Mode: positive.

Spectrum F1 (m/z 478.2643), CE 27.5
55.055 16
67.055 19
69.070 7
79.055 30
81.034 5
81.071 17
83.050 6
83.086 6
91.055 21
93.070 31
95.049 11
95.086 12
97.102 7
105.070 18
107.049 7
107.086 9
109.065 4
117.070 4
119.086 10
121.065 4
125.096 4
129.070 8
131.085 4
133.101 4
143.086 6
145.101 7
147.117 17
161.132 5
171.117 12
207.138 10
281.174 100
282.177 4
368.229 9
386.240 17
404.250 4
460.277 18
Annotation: C22H40NO10+; most likely C22H36O10 as [M+NH4]+. No structure assigned.
Fragment ions: 386.240 C16H36NO9+ loss of C6H4O; 368.229 C16H34NO8+ loss of C6H6O2; 281.174 C16H25O4+ loss of C6H15NO6; 207.138 C13H19O2+; 171.117 C13H15+; 161.132 C12H17+; 147.117 C11H15+; 145.101 C11H13+; 143.086 C11H11+; 133.101 C10H13+; 129.070 C10H9+; 125.096 C8H13O+; 121.065 C8H9O+; 119.086 C9H11+; 117.070 C9H9+; 109.065 C7H9O+; 107.086 C8H11+; 107.049 C7H7O+; 105.070 C8H9+; 97.102 C7H13+; 95.086 C7H11+; 95.049 C6H7O+; 93.070 C7H9+; 91.055 C7H7+; 83.086 C6H11+; 83.050 C5H7O+; 81.071 C6H9+; 81.034 C5H5O+; 79.055 C6H7+; 69.070 C5H9+; 67.055 C5H7+; 55.055 C4H7+

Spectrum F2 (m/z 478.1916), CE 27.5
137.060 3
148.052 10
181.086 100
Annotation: Level 4: C20H28O12 | [M+NH4]+.
Fragment ions: 181.086 C10H13O3+

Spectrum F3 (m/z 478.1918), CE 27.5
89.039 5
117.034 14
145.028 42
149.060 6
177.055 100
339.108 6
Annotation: C20H32NO12+; most likely C20H28O12 as [M+NH4]+. No structure assigned.
Chance of each structure for C20H28O12 [M+NH4]+: COc1cc(C=CC(=O)OCC2OC(OCC(O)C(O)CO)C(O)C(O)C2O)ccc1O (in silico), p=0.19; not listed, p=0.81
Fragment ions: 177.055 C10H9O3+; 149.060 C9H9O2+; 145.028 C9H5O2+; 117.034 C8H5O+; 89.039 C7H5+

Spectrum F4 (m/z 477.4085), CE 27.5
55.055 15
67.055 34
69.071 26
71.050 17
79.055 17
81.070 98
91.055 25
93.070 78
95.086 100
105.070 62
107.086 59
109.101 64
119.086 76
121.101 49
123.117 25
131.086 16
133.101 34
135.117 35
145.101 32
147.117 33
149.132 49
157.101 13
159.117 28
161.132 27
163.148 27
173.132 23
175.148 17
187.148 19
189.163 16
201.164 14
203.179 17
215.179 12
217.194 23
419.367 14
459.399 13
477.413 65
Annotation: No annotation.

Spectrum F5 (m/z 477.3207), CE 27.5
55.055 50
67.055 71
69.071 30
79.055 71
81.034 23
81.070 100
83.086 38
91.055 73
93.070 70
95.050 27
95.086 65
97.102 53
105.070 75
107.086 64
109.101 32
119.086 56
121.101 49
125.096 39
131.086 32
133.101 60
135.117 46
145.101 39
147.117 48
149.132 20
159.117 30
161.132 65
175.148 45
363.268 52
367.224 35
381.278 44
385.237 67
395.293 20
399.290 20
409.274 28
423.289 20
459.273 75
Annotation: Composition C28H45O6+; not identified further.
Fragment ions: 423.289 C28H39O3+ loss of 3 H2O; 409.274 C27H37O3+ loss of CH8O3; 399.290 C26H39O3+ loss of C2H6O3; 363.268 C26H35O+ loss of C2H10O5; 175.148 C13H19+; 161.132 C12H17+; 159.117 C12H15+; 149.132 C11H17+; 147.117 C11H15+; 145.101 C11H13+; 135.117 C10H15+; 133.101 C10H13+; 131.086 C10H11+; 125.096 C8H13O+; 121.101 C9H13+; 119.086 C9H11+; 109.101 C8H13+; 107.086 C8H11+; 105.070 C8H9+; 97.102 C7H13+; 95.086 C7H11+; 95.050 C6H7O+; 93.070 C7H9+; 91.055 C7H7+; 83.086 C6H11+; 81.070 C6H9+; 81.034 C5H5O+; 79.055 C6H7+; 69.071 C5H9+; 67.055 C5H7+; 55.055 C4H7+

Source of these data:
Species named by the depositors: Ziziphus jujuba
Instrument: Q Exactive
Dataset: Reference metabolome of Ziziphus jujuba, several tissues, redundant spectra removed
